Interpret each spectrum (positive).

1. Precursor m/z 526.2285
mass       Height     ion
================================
210.149    24
182.154    26
179.070    62         C10H11O3+
135.044    1000       C8H7O2+
100.112    40
Assignment: Formula only (level 4): C25H32O11, [M+NH4]+. Energy setting: 27.5.

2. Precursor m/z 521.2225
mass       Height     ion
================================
237.149    364        C14H21O3+
219.138    436        C14H19O2+
109.101    451        C8H13+
99.044     416        C5H7O2+
95.086     1000       C7H11+
93.070     551        C7H9+
85.029     849        C4H5O2+
81.070     323        C6H9+
69.034     328        C4H5O+
67.055     546        C5H7+
Assignment: Formula only (level 4): C23H36O13, [M+H]+. Energy setting: 27.5.

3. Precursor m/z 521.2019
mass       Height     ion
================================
163.075    252        C10H11O2+
161.060    99         C10H9O2+
137.060    35
133.065    51         C9H9O+
131.049    1000       C9H7O+
105.070    45         C8H9+
103.055    553        C8H7+
95.050     24
Assignment: Composition C26H33O11+; not identified further. Energy setting: 27.5.

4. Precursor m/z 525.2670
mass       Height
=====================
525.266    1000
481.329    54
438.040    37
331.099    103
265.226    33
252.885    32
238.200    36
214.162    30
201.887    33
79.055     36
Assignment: Unknown. Energy setting: 27.5.

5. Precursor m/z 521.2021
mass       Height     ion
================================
163.075    292        C10H11O2+
161.060    121        C10H9O2+
137.060    68         C8H9O2+
133.065    50         C9H9O+
131.049    1000       C9H7O+
105.070    59         C8H9+
103.055    525        C8H7+
86.097     29
84.081     29
70.066     49
Assignment: Composition C26H33O11+; not identified further. Energy setting: 27.5.

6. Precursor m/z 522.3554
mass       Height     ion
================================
522.355    183        C26H53NO7P+ (precursor)
504.344    40         C26H51NO6P+ (loss of H2O)
184.073    740        C5H15NO4P+
125.000    207        C2H6O4P+
104.107    1000       C5H14NO+
98.985     33
86.097     546        C5H12N+
71.074     74
69.071     27
60.082     198        C3H10N+
Assignment: Lipid: LPC 18:1 (C26H52NO7P, [M+H]+). Energy setting: 27.5.

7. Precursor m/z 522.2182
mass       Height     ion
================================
163.075    462        C10H11O2+
131.049    1000       C9H7O+
103.055    351        C8H7+
85.029     38
Assignment: Ion C22H36NO13+, likely [M+NH4]+ of C22H32O13; structure open. Energy setting: 27.5.

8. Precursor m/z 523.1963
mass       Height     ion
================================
311.127    169        C19H19O4+
285.112    430        C17H17O4+
279.101    179        C18H15O3+
267.102    130        C17H15O3+
253.086    125        C16H13O3+
225.091    121        C15H13O2+
221.059    142        C15H9O2+
161.060    120        C10H9O2+
151.075    110        C9H11O2+
137.060    1000       C8H9O2+
Assignment: Tentative composition C29H31O9+. Energy setting: 27.5.

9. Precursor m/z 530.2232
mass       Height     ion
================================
247.132    1000       C15H19O3+
201.127    445        C14H17O+
161.096    411        C11H13O+
147.081    295        C10H11O+
135.080    349        C9H11O+
133.101    207        C10H13+
107.049    222        C7H7O+
105.070    254        C8H9+
91.055     230        C7H7+
81.034     807        C5H5O+
Assignment: Tentative composition C24H36NO12+. Energy setting: 27.5.

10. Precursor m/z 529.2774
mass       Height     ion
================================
529.277    1000       C28H42NaO8+ (precursor)
479.270    35
365.230    147        C19H34NaO5+ (loss of C9H8O3)
96.010     24
83.046     24
Assignment: Composition C28H42NaO8+; not identified further. Energy setting: 27.5.
Chance of each structure for C28H42O8 [M+Na]+: C=C1CC(OC2OC(C)C(O)C(OC(=O)C(C)=CC)C2OC(C)=O)C2C(C3C1CCC3(C)O)C2(C)C (0.14) | something else (0.86)

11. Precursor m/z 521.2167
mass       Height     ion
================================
521.215    36         C30H33O8+ (precursor)
503.204    38
179.070    59         C10H11O3+
175.076    42         C11H11O2+
151.075    36
137.060    1000       C8H9O2+
122.036    66
94.042     27
Assignment: Composition C30H33O8+; not identified further. Energy setting: 27.5.

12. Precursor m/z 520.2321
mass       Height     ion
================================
373.179    1000       C17H29N2O5S+ (loss of C5H9NO4)
270.149    183
162.022    278        C5H8NO3S+
116.017    397        C4H6NOS+
93.070     216        C7H9+
84.045     211        C4H6NO+
81.071     258        C6H9+
76.022     558        C2H6NS+
67.055     267        C5H7+
58.996     202        C2H3S+
Assignment: Ion C22H38N3O9S+, likely [M+H]+ of C22H37N3O9S; structure open. Likely class: Carboxylic acids and derivatives. Energy setting: 27.5.

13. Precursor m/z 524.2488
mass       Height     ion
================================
331.154    1000       C19H23O5+ (loss of C7H15NO5)
313.143    407        C19H21O4+
287.127    358
255.102    314        C16H15O3+
189.091    311        C12H13O2+
163.076    276        C10H11O2+
151.075    960        C9H11O2+
137.060    916        C8H9O2+
85.029     618        C4H5O2+
71.050     441        C4H7O+
Assignment: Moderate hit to Icariside E4, COc1cc(C2Oc3c(OC)cc(CCCO)cc3C2CO)ccc1OC1OC(C)C(O)C(O)C1O; C26H34O10 as [M+NH4]+. The formula is firmer than the structure. Compound class: Phenylpropanoids and polyketides / 2-arylbenzofuran flavonoids. Energy setting: 27.5.

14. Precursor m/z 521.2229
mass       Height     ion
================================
237.148    342        C14H21O3+
219.138    339        C14H19O2+
137.096    294        C9H13O+
127.039    236        C6H7O3+
119.086    214        C9H11+
109.102    494        C8H13+
95.086     1000       C7H11+
93.070     396        C7H9+
85.029     662        C4H5O2+
67.055     382        C5H7+
Assignment: Composition C23H37O13+; not identified further. Energy setting: 27.5.

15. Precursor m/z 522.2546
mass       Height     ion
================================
181.122    333        C11H17O2+
145.049    291        C6H9O4+
139.075    688        C8H11O2+
127.039    203        C6H7O3+
124.052    355        C7H8O2+•
109.029    100        C6H5O2+
97.029     261        C5H5O2+
85.029     1000       C4H5O2+
69.034     148        C4H5O+
61.029     91         C2H5O2+
Assignment: Ion C23H40NO12+, likely [M+NH4]+ of C23H36O12; structure open. Energy setting: 27.5.

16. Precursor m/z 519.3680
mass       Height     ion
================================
121.101    821        C9H13+
107.086    505        C8H11+
95.086     802        C7H11+
93.070     902        C7H9+
91.055     363        C7H7+
81.071     965        C6H9+
79.055     639        C6H7+
67.055     1000       C5H7+
57.034     452        C3H5O+
55.055     415        C4H7+
Assignment: Composition C31H51O6+; not identified further. Energy setting: 27.5.

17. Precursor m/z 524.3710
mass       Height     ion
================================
524.371    178        C26H55NO7P+ (precursor)
506.360    44         C26H53NO6P+ (loss of H2O)
184.073    797        C5H15NO4P+
125.000    258        C2H6O4P+
104.107    1000       C5H14NO+
98.984     29
86.097     547        C5H12N+
71.074     73
60.082     184        C3H10N+
57.071     39
Assignment: lysophosphatidylcholine; LPC 18:0; C26H54NO7P; [M+H]+. Energy setting: 27.5.

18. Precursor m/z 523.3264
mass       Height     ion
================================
186.055    212
177.055    1000       C10H9O3+
161.059    129        C10H9O2+
158.060    70
149.060    97         C9H9O2+
145.028    281        C9H5O2+
117.033    148        C8H5O+
105.071    29
89.039     95         C7H5+
57.071     71         C4H9+
Assignment: Composition C29H47O8+; not identified further. Energy setting: 27.5.

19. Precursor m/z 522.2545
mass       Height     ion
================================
192.981    161
181.123    302        C11H17O2+
145.049    170        C6H9O4+
139.076    498        C8H11O2+
133.050    144        C5H9O4+
115.039    202        C5H7O3+
97.029     377        C5H5O2+
87.044     178        C4H7O2+
85.029     1000       C4H5O2+
69.034     342        C4H5O+
Assignment: Ion C23H40NO12+, likely [M+NH4]+ of C23H36O12; structure open. Energy setting: 27.5.

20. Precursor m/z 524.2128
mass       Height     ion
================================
315.122    1000       C18H19O5+
297.112    234        C18H17O4+
271.097    138        C16H15O4+
269.080    261        C16H13O4+
195.080    76         C14H11O+
175.076    118        C11H11O2+
149.060    448        C9H9O2+
137.060    77         C8H9O2+
135.044    685        C8H7O2+
85.029     202        C4H5O2+
Assignment: Ion C25H34NO11+, likely [M+NH4]+ of C25H30O11; structure open. Likely class: 2-arylbenzofuran flavonoids. Energy setting: 27.5.

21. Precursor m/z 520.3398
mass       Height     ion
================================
520.340    166        C26H51NO7P+ (precursor)
502.326    41
184.073    778        C5H15NO4P+
125.000    284        C2H6O4P+
104.107    1000       C5H14NO+
98.985     39
86.097     604        C5H12N+
71.074     89
67.055     35
60.082     224        C3H10N+
Assignment: Level 3: LPC 18:2 | C26H50NO7P | [M+H]+. The chain is known only by its carbons and double bonds. Energy setting: 27.5.

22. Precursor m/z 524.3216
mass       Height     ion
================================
325.237    546        C19H33O4+ (loss of C9H13NO4)
233.190    172        C16H25O+
147.044    1000       C9H7O2+
121.101    200        C9H13+
119.049    219        C8H7O+
95.086     341        C7H11+
93.070     183        C7H9+
91.055     200        C7H7+
81.071     374        C6H9+
67.055     390        C5H7+
Assignment: Ion C28H46NO8+, likely [M+NH4]+ of C28H42O8; structure open. Energy setting: 27.5.

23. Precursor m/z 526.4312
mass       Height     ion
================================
509.403    219
327.202    305        C14H31O8+ (loss of C13H29N)
177.113    351
133.086    998
130.086    368
89.060     1000
85.102     437        C6H13+
71.086     722        C5H11+
69.071     154        C5H9+
57.071     849        C4H9+
Assignment: Composition C27H60NO8+; not identified further. Likely class: Organooxygen compounds. Energy setting: 27.5.

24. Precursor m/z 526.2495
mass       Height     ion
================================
167.107    1000       C10H15O2+
163.060    157        C6H11O5+
149.096    385        C10H13O+
145.049    98         C6H9O4+
127.039    114        C6H7O3+
121.101    226        C9H13+
111.044    180        C6H7O2+
93.070     129        C7H9+
85.029     335        C4H5O2+
67.055     92         C5H7+
Assignment: Ion C22H40NO13+, likely [M+NH4]+ of C22H36O13; structure open. Energy setting: 27.5.

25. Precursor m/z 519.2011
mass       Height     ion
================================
297.112    48         C18H17O4+
205.085    49         C12H13O3+
189.091    36
187.076    53         C12H11O2+
175.076    83         C11H11O2+
151.039    47         C8H7O3+
137.060    1000       C8H9O2+
122.036    84
94.042     58
81.034     44         C5H5O+
Assignment: Composition C30H31O8+; not identified further. Energy setting: 27.5.

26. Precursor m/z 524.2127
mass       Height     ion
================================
315.123    1000       C18H19O5+
297.113    145        C18H17O4+
271.095    102
269.080    270
175.076    173        C11H11O2+
161.059    65         C10H9O2+
149.060    374        C9H9O2+
135.044    733        C8H7O2+
121.065    70         C8H9O+
85.029     77         C4H5O2+
Assignment: Ion C25H34NO11+, likely [M+NH4]+ of C25H30O11; structure open. Likely class: 2-arylbenzofuran flavonoids. Energy setting: 27.5.

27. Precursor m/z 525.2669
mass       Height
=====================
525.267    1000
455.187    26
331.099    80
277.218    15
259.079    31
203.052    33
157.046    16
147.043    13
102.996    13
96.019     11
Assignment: Unknown. Energy setting: 27.5.

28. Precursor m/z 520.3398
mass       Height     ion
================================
184.073    1000       C5H15NO4P+
125.000    213        C2H6O4P+
104.107    32
98.985     41         H4O4P+
86.097     390        C5H12N+
71.074     28
60.082     108        C3H10N+
Assignment: Lipid: LPC 18:2 (C26H50NO7P, [M+H]+). Energy setting: 27.5.

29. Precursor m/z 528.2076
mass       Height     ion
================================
331.118    222        C18H19O6+ (loss of C6H15NO6)
313.107    409
207.065    85         C11H11O4+
181.049    700        C9H9O4+
163.075    197        C10H11O2+
163.039    49         C9H7O3+
137.060    1000       C8H9O2+
131.049    96         C9H7O+
103.055    43         C8H7+
79.055     44         C6H7+
Assignment: Ion C24H34NO12+, likely [M+NH4]+ of C24H30O12; structure open. Energy setting: 27.5.

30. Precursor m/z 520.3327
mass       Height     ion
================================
503.306    135        C22H47O12+ (loss of NH3)
177.112    207        C8H17O4+
137.060    59         C8H9O2+
133.086    717        C6H13O3+
131.071    49         C6H11O3+
130.086    210
89.060     1000       C4H9O2+
87.045     121        C4H7O2+
85.029     58         C4H5O2+
70.066     64
Assignment: Composition C22H50NO12+; not identified further. Likely class: Organooxygen compounds. Energy setting: 27.5.

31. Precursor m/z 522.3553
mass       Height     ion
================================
184.073    1000       C5H15NO4P+
125.000    229        C2H6O4P+
104.107    22
98.985     27
86.097     430        C5H12N+
60.082     91         C3H10N+
Assignment: LPC 18:1, C26H52NO7P, [M+H]+; lysophosphatidylcholine by its class-specific fragments. Energy setting: 27.5.

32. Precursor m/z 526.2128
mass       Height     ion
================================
220.118    1000       C9H18NO5+
202.108    186        C9H16NO4+
184.097    108        C9H14NO3+
167.071    105        C9H11O3+
163.060    81         C6H11O5+
127.039    112        C6H7O3+
116.035    100        C4H6NO3+
90.055     526        C3H8NO2+
85.029     211        C4H5O2+
72.045     80         C3H6NO+
Assignment: Composition C21H36NO14+; not identified further. Energy setting: 27.5.

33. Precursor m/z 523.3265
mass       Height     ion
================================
279.233    51         C18H31O2+
186.055    289
177.055    1000       C10H9O3+
158.060    60
149.060    74         C9H9O2+
145.028    329        C9H5O2+
117.034    212        C8H5O+
95.086     34
89.039     95         C7H5+
81.070     42         C6H9+
Assignment: Composition C29H47O8+; not identified further. Energy setting: 27.5.

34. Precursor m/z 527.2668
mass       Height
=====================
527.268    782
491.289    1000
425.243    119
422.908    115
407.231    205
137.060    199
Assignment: No annotation. Energy setting: 27.5.

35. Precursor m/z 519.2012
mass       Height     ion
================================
519.201    96         C30H31O8+ (precursor)
501.191    57         C30H29O7+ (loss of H2O)
489.190    57         C29H29O7+ (loss of CH2O)
365.137    87
347.129    95         C22H19O4+ (loss of C8H12O4)
335.128    77         C21H19O4+ (loss of C9H12O4)
151.076    81         C9H11O2+
137.060    1000       C8H9O2+
122.036    97
94.042     53
Assignment: Composition C30H31O8+; not identified further. Energy setting: 27.5.

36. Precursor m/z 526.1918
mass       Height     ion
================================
347.114    67         C18H19O7+ (loss of C6H13NO5)
329.101    257        C18H17O6+ (loss of C6H15NO6)
317.102    224        C17H17O6+
299.091    310        C17H15O5+
193.050    38
181.066    59         C13H9O+
149.060    40         C9H9O2+
137.060    1000       C8H9O2+
121.065    53         C8H9O+
85.029     126        C4H5O2+
Assignment: Ion C24H32NO12+, likely [M+NH4]+ of C24H28O12; structure open. Energy setting: 27.5.

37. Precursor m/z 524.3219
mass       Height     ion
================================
325.237    456        C19H33O4+ (loss of C9H13NO4)
147.044    1000       C9H7O2+
135.117    136        C10H15+
121.101    208        C9H13+
119.050    201        C8H7O+
95.086     344        C7H11+
93.070     221        C7H9+
91.055     215        C7H7+
81.070     408        C6H9+
67.055     397        C5H7+
Assignment: Ion C28H46NO8+, likely [M+NH4]+ of C28H42O8; structure open. Energy setting: 27.5.

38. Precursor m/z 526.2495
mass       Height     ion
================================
204.087    157        C8H14NO5+
167.107    516        C10H15O2+
163.060    636        C6H11O5+
149.096    176        C10H13O+
145.049    376        C6H9O4+
127.039    327        C6H7O3+
121.101    171        C9H13+
97.029     188        C5H5O2+
85.029     1000       C4H5O2+
69.034     198        C4H5O+
Assignment: Ion C22H40NO13+, likely [M+NH4]+ of C22H36O13; structure open. Energy setting: 27.5.

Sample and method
Study organism: Ginkgo biloba
Instrument: Q Exactive
Dataset: Reference metabolome of Ginkgo biloba, several tissues, redundant spectra removed
